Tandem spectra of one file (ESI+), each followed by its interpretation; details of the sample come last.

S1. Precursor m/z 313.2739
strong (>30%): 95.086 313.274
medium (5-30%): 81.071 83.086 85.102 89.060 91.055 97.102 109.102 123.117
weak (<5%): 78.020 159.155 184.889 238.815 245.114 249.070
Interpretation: Ion formula C19H37O3+; adduct and structure open. Confidence 1.00. Eluted at 6.5 min.
Fragment ions: 81.071: C6H9+; 83.086: C6H11+; 85.102: C6H13+; 91.055: C7H7+; 95.086: C7H11+; 97.102: C7H13+; 109.102: C8H13+; 123.117: C9H15+ (loss of C10H22O3); 313.274: C19H37O3+ precursor

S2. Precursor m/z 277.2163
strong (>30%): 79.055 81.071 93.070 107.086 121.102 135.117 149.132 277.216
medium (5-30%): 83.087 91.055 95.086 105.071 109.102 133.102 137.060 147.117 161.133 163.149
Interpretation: Ion formula C18H29O2+; adduct and structure open. Confidence 1.00. Eluted at 5.8 min.
Fragment ions: 79.055: C6H7+ (loss of C12H22O2); 81.071: C6H9+ (loss of C12H20O2); 83.087: C6H11+ (loss of C12H18O2); 91.055: C7H7+ (loss of C11H22O2); 93.070: C7H9+ (loss of C11H20O2); 95.086: C7H11+ (loss of C11H18O2); 105.071: C8H9+ (loss of C10H20O2); 107.086: C8H11+ (loss of C10H18O2); 109.102: C8H13+ (loss of C10H16O2); 121.102: C9H13+ (loss of C9H16O2); 133.102: C10H13+ (loss of C8H16O2); 135.117: C10H15+ (loss of C8H14O2); 137.060: C8H9O2+ (loss of C10H20); 147.117: C11H15+ (loss of C7H14O2); 149.132: C11H17+ (loss of C7H12O2); 161.133: C12H17+ (loss of C6H12O2); 163.149: C12H19+ (loss of C6H10O2); 277.216: C18H29O2+ precursor

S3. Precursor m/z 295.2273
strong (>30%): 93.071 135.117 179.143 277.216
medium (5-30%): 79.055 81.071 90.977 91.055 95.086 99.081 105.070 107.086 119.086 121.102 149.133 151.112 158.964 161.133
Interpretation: Likely formula C18H30O3 ([M+H]+, ion C18H31O3+). Confidence 0.92. Eluted at 6.4 min.
Fragment ions: 79.055: C6H7+; 81.071: C6H9+; 91.055: C7H7+; 93.071: C7H9+; 95.086: C7H11+; 99.081: C6H11O+ (loss of C12H20O2); 105.070: C8H9+ (loss of C10H22O3); 107.086: C8H11+ (loss of C10H20O3); 119.086: C9H11+ (loss of C9H20O3); 121.102: C9H13+ (loss of C9H18O3); 135.117: C10H15+ (loss of C8H16O3); 149.133: C11H17+ (loss of C7H14O3); 151.112: C10H15O+ (loss of C8H16O2); 161.133: C12H17+ (loss of C6H14O3); 179.143: C12H19O+ (loss of C6H12O2); 277.216: C18H29O2+ (loss of H2O)

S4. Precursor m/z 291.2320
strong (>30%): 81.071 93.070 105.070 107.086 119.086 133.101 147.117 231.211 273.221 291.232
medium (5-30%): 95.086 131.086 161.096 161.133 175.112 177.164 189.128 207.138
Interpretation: Ion formula C19H31O2+; adduct and structure open. Confidence 1.00. Eluted at 7.8 min.
Fragment ions: 81.071: C6H9+; 93.070: C7H9+ (loss of C12H22O2); 95.086: C7H11+ (loss of C12H20O2); 105.070: C8H9+ (loss of C11H22O2); 107.086: C8H11+ (loss of C11H20O2); 119.086: C9H11+ (loss of C10H20O2); 131.086: C10H11+ (loss of C9H20O2); 133.101: C10H13+ (loss of C9H18O2); 147.117: C11H15+ (loss of C8H16O2); 161.096: C11H13O+ (loss of C8H18O); 161.133: C12H17+ (loss of C7H14O2); 175.112: C12H15O+ (loss of C7H16O); 177.164: C13H21+ (loss of C6H10O2); 189.128: C13H17O+ (loss of C6H14O); 207.138: C13H19O2+ (loss of C6H12); 231.211: C17H27+ (loss of C2H4O2); 291.232: C19H31O2+ precursor

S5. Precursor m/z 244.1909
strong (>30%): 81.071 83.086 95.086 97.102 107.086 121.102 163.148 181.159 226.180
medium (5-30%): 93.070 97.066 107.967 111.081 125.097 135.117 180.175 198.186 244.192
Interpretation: Ion formula C13H26NO3+; adduct and structure open. Confidence 1.00. Eluted at 9.2 min.
Fragment ions: 81.071: C6H9+ (loss of C7H17NO3); 83.086: C6H11+ (loss of C7H15NO3); 93.070: C7H9+ (loss of C6H17NO3); 95.086: C7H11+ (loss of C6H15NO3); 97.066: C6H9O+ (loss of C7H17NO2); 97.102: C7H13+ (loss of C6H13NO3); 107.086: C8H11+ (loss of C5H15NO3); 111.081: C7H11O+ (loss of C6H15NO2); 121.102: C9H13+ (loss of C4H13NO3); 125.097: C8H13O+ (loss of C5H13NO2); 135.117: C10H15+ (loss of C3H11NO3); 163.148: C12H19+ (loss of CH7NO3); 180.175: C12H22N+ (loss of CH2O2 + H2O); 181.159: C12H21O+ (loss of CH5NO2); 198.186: C12H24NO+ (loss of CH2O2); 226.180: C13H24NO2+ (loss of H2O); 244.192: C13H26NO3+ precursor

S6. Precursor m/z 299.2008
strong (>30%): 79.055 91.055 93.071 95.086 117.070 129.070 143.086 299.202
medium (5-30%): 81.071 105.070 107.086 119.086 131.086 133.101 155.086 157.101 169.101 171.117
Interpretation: Ion formula C20H27O2+; adduct and structure open. Confidence 1.00. Eluted at 6.0 min.
Fragment ions: 79.055: C6H7+; 81.071: C6H9+; 91.055: C7H7+; 93.071: C7H9+; 95.086: C7H11+; 105.070: C8H9+ (loss of C12H18O2); 107.086: C8H11+ (loss of C12H16O2); 117.070: C9H9+ (loss of C11H18O2); 119.086: C9H11+ (loss of C11H16O2); 129.070: C10H9+ (loss of C10H18O2); 131.086: C10H11+ (loss of C10H16O2); 133.101: C10H13+ (loss of C10H14O2); 143.086: C11H11+ (loss of C9H16O2); 155.086: C12H11+ (loss of C8H16O2); 157.101: C12H13+ (loss of C8H14O2); 169.101: C13H13+ (loss of C7H14O2); 171.117: C13H15+ (loss of C7H12O2); 299.202: C20H27O2+ precursor

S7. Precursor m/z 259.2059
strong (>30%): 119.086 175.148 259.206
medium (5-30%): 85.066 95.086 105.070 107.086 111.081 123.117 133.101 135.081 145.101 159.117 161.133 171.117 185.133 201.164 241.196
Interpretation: Ion formula C18H27O+; adduct and structure open. Likely class: Prenol lipids. Confidence 1.00. Eluted at 8.1 min.
Fragment ions: 85.066: C5H9O+ (loss of C13H18); 95.086: C7H11+ (loss of C11H16O); 105.070: C8H9+ (loss of C10H18O); 107.086: C8H11+ (loss of C10H16O); 111.081: C7H11O+ (loss of C11H16); 119.086: C9H11+ (loss of C9H16O); 123.117: C9H15+ (loss of C9H12O); 133.101: C10H13+ (loss of C8H14O); 135.081: C9H11O+ (loss of C9H16); 145.101: C11H13+ (loss of C7H14O); 159.117: C12H15+ (loss of C6H12O); 161.133: C12H17+ (loss of C6H10O); 171.117: C13H15+ (loss of C5H12O); 175.148: C13H19+ (loss of C5H8O); 185.133: C14H17+ (loss of C4H10O); 201.164: C15H21+ (loss of C3H6O); 241.196: C18H25+ (loss of H2O); 259.206: C18H27O+ precursor

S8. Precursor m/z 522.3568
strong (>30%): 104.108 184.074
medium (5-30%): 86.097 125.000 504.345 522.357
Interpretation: LPC 18:1, C26H52NO7P, [M+H]+; lysophosphatidylcholine by its class-specific fragments. Eluted at 5.9 min.
Fragment ions: 86.097: C5H12N+; 104.108: C5H14NO+; 125.000: C2H6O4P+; 184.074: C5H15NO4P+; 504.345: C26H51NO6P+ (loss of H2O); 522.357: C26H53NO7P+ precursor

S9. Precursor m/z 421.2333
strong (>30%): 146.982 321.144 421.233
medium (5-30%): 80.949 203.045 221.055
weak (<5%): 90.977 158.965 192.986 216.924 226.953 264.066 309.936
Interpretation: Likely formula C18H39O7P ([M+Na]+, ion C18H39NaO7P+). Likely class: Organic phosphoric acids and derivatives. Confidence 0.98. Eluted at 6.4 min.
Fragment ions: 146.982: C2H5NaO4P+; 203.045: C6H13NaO4P+; 221.055: C6H15NaO5P+; 321.144: C12H27NaO6P+ (loss of C6H12O); 421.233: C18H39NaO7P+ precursor
Structure candidates for C18H39O7P [M+Na]+, most likely first: 0.17 Tri(butoxyethyl)phosphate, CCCCOCCOP(=O)(OCCOCCCC)OCCOCCCC; 0.83 none of these

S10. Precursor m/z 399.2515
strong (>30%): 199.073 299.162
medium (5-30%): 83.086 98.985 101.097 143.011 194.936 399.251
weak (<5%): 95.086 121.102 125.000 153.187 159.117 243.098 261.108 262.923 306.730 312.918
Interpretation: Level 3: C18H39O7P | [M+H]+ | Tri(butoxyethyl)phosphate or isomer | CCCCOCCOP(=O)(OCCOCCCC)OCCOCCCC. (Organic acids and derivatives > Organic phosphoric acids and derivatives). Eluted at 6.4 min.
Fragment ions: 83.086: C6H11+; 98.985: H4O4P+; 101.097: C6H13O+; 125.000: C2H6O4P+; 143.011: C2H8O5P+; 199.073: C6H16O5P+; 299.162: C12H28O6P+ (loss of C6H12O); 399.251: C18H40O7P+ precursor

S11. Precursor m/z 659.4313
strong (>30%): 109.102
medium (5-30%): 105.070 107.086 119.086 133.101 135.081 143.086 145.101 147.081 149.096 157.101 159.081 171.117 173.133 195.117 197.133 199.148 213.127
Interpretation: Fucoxanthin, C42H58O6, [M+H]+, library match (level 2). SMILES C(C)(=CC=CC(C)=CC=CC=C(C)C=CC=C(C)C=C=C1C(C)(C)CC(OC(C)=O)CC1(C)O)C(=O)CC12OC1(C)CC(O)CC2(C)C. (Lipids and lipid-like molecules / Prenol lipids). Eluted at 8.6 min.
Fragment ions: 105.070: C8H9+; 107.086: C8H11+; 109.102: C8H13+; 119.086: C9H11+; 133.101: C10H13+; 135.081: C9H11O+; 143.086: C11H11+; 145.101: C11H13+; 147.081: C10H11O+; 149.096: C10H13O+; 157.101: C12H13+; 159.081: C11H11O+; 171.117: C13H15+; 173.133: C13H17+; 195.117: C15H15+; 197.133: C15H17+; 199.148: C15H19+; 213.127: C15H17O+

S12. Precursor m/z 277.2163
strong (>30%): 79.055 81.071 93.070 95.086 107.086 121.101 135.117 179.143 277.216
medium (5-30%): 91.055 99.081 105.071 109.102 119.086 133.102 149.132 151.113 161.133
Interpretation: Ion formula C18H29O2+; adduct and structure open. Confidence 1.00. Eluted at 6.4 min.
Fragment ions: 79.055: C6H7+ (loss of C12H22O2); 81.071: C6H9+ (loss of C12H20O2); 91.055: C7H7+ (loss of C11H22O2); 93.070: C7H9+ (loss of C11H20O2); 95.086: C7H11+ (loss of C11H18O2); 99.081: C6H11O+ (loss of C12H18O); 105.071: C8H9+ (loss of C10H20O2); 107.086: C8H11+ (loss of C10H18O2); 109.102: C8H13+ (loss of C10H16O2); 119.086: C9H11+ (loss of C9H18O2); 121.101: C9H13+ (loss of C9H16O2); 133.102: C10H13+ (loss of C8H16O2); 135.117: C10H15+ (loss of C8H14O2); 149.132: C11H17+ (loss of C7H12O2); 151.113: C10H15O+ (loss of C8H14O); 161.133: C12H17+ (loss of C6H12O2); 179.143: C12H19O+ (loss of C6H10O); 277.216: C18H29O2+ precursor

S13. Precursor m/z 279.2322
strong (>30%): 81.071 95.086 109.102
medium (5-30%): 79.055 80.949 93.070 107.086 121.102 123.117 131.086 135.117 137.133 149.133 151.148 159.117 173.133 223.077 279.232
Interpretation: C18H30O2, seen as [M+H]+: FA 18:3. (fatty acid). Eluted at 6.1 min.
Fragment ions: 79.055: C6H7+; 81.071: C6H9+ (loss of C12H22O2); 93.070: C7H9+ (loss of C11H22O2); 95.086: C7H11+ (loss of C11H20O2); 107.086: C8H11+ (loss of C10H20O2); 109.102: C8H13+ (loss of C10H18O2); 121.102: C9H13+ (loss of C9H18O2); 123.117: C9H15+ (loss of C9H16O2); 131.086: C10H11+ (loss of C8H20O2); 135.117: C10H15+ (loss of C8H16O2); 137.133: C10H17+ (loss of C8H14O2); 149.133: C11H17+ (loss of C7H14O2); 151.148: C11H19+ (loss of C7H12O2); 279.232: C18H31O2+ precursor

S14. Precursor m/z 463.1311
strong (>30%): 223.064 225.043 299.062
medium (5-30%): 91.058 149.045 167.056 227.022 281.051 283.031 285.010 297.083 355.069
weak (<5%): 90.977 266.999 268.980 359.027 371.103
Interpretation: Level 2: C23H25F3N2O5S | [M+H-2H2O]+ | CC1CN(c2ccc(OC(F)(F)F)cc2)CC(C)N1S(=O)(=O)c1cccc2c1CC(C(=O)O)C2. Eluted at 7.9 min.
Fragment ions: 91.058: C4H11S+; 281.051: C16H11NO2S+•; 283.031: C15H9NO3S+•; 297.083: C20H10FN2+ (loss of C3H12F2O3S); 299.062: C16H13NO3S+•; 355.069: C19H10F3N2O2+ (loss of C4H12OS)

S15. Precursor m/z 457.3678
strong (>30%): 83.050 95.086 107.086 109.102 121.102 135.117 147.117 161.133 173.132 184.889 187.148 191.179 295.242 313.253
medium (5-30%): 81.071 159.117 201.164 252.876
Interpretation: Likely formula C30H48O3 ([M+H]+, ion C30H49O3+). Confidence 0.82. Eluted at 8.6 min.
Fragment ions: 81.071: C6H9+; 83.050: C5H7O+; 95.086: C7H11+; 107.086: C8H11+; 109.102: C8H13+; 121.102: C9H13+; 135.117: C10H15+; 147.117: C11H15+; 159.117: C12H15+; 161.133: C12H17+; 173.132: C13H17+; 187.148: C14H19+; 191.179: C14H23+; 201.164: C15H21+; 295.242: C22H31+ (loss of C8H18O3); 313.253: C22H33O+ (loss of C8H16O2)
Structure candidates for C30H48O3 [M+H]+, most likely first: 0.07 Perviridisinol A, CC(C)=CC(=O)C(O)C(C)C1CCC2(C)C3CCC4C(C)(C)C(O)CCC45CC35CCC12C; 0.06 3beta,22S-dihydroxytirucalla-7,24-dien-23-one, CC(C)=CC(=O)C(O)C(C)C1CCC2(C)C3=CCC4C(C)(C)C(O)CCC4(C)C3CCC12C; 0.87 none of these

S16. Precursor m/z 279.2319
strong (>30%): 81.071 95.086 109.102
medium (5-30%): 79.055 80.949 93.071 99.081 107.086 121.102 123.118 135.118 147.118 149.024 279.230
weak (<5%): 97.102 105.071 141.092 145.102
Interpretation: Ion formula C18H31O2+; adduct and structure open. Likely class: Fatty Acyls. Confidence 1.00. Eluted at 6.7 min.
Fragment ions: 79.055: C6H7+; 81.071: C6H9+ (loss of C12H22O2); 93.071: C7H9+ (loss of C11H22O2); 95.086: C7H11+ (loss of C11H20O2); 97.102: C7H13+ (loss of C11H18O2); 99.081: C6H11O+ (loss of C12H20O); 105.071: C8H9+ (loss of C10H22O2); 107.086: C8H11+ (loss of C10H20O2); 109.102: C8H13+ (loss of C10H18O2); 121.102: C9H13+ (loss of C9H18O2); 123.118: C9H15+ (loss of C9H16O2); 135.118: C10H15+ (loss of C8H16O2); 145.102: C11H13+ (loss of C7H18O2); 147.118: C11H15+ (loss of C7H16O2); 279.230: C18H31O2+ precursor

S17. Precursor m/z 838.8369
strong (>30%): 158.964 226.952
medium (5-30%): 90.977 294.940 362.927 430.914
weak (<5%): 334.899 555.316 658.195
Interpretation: No confident match or formula. Eluted at 9.1 min.

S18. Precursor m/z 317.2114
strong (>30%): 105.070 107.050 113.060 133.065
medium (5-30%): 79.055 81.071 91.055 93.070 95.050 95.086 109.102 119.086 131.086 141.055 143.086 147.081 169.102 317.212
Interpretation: Ion formula C20H29O3+; adduct and structure open. Confidence 0.99. Eluted at 7.0 min.
Fragment ions: 79.055: C6H7+; 81.071: C6H9+; 91.055: C7H7+; 93.070: C7H9+; 95.050: C6H7O+; 95.086: C7H11+; 105.070: C8H9+; 107.050: C7H7O+; 109.102: C8H13+; 113.060: C6H9O2+; 119.086: C9H11+ (loss of C11H18O3); 131.086: C10H11+ (loss of C10H18O3); 133.065: C9H9O+ (loss of C11H20O2); 141.055: C7H9O3+ (loss of C13H20); 143.086: C11H11+ (loss of C9H18O3); 147.081: C10H11O+ (loss of C10H18O2); 169.102: C13H13+ (loss of C7H16O3); 317.212: C20H29O3+ precursor

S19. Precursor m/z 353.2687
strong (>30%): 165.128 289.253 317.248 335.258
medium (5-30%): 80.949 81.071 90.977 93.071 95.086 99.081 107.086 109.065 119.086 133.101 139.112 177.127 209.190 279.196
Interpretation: Likely formula C21H36O4 ([M+H]+, ion C21H37O4+). Confidence 0.89. Eluted at 6.7 min.
Fragment ions: 81.071: C6H9+; 93.071: C7H9+; 95.086: C7H11+; 99.081: C6H11O+; 107.086: C8H11+; 109.065: C7H9O+; 119.086: C9H11+; 133.101: C10H13+; 139.112: C9H15O+; 165.128: C11H17O+ (loss of C10H20O3); 177.127: C12H17O+ (loss of C9H20O3); 209.190: C14H25O+ (loss of C7H12O3); 279.196: C17H27O3+ (loss of C4H10O); 289.253: C20H33O+ (loss of CH2O2 + H2O); 317.248: C21H33O2+ (loss of 2 H2O); 335.258: C21H35O3+ (loss of H2O)

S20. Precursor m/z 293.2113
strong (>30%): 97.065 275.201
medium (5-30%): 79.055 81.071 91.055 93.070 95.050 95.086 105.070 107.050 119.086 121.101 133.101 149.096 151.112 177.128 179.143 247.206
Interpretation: Ion formula C18H29O3+; adduct and structure open. Confidence 1.00. Eluted at 6.1 min.
Fragment ions: 79.055: C6H7+; 81.071: C6H9+; 91.055: C7H7+; 93.070: C7H9+; 95.050: C6H7O+ (loss of C12H22O2); 95.086: C7H11+ (loss of C11H18O3); 97.065: C6H9O+ (loss of C12H20O2); 105.070: C8H9+ (loss of C10H20O3); 107.050: C7H7O+ (loss of C11H22O2); 119.086: C9H11+ (loss of C9H18O3); 121.101: C9H13+ (loss of C9H16O3); 133.101: C10H13+ (loss of C8H16O3); 149.096: C10H13O+ (loss of C8H16O2); 151.112: C10H15O+ (loss of C8H14O2); 177.128: C12H17O+ (loss of C6H12O2); 247.206: C17H27O+ (loss of CH2O2); 275.201: C18H27O2+ (loss of H2O)

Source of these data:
Organism: Stachytarpheta cayennensis
Acquired on: Q Exactive
Preparation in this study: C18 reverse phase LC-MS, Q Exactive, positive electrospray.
This injection: material: plant; method: C18 reverse phase, positive mode, Q Exactive; latitude and longitude as deposited: 21.64 N, 158.07 W; extract: methanol-water (4:1)
Study: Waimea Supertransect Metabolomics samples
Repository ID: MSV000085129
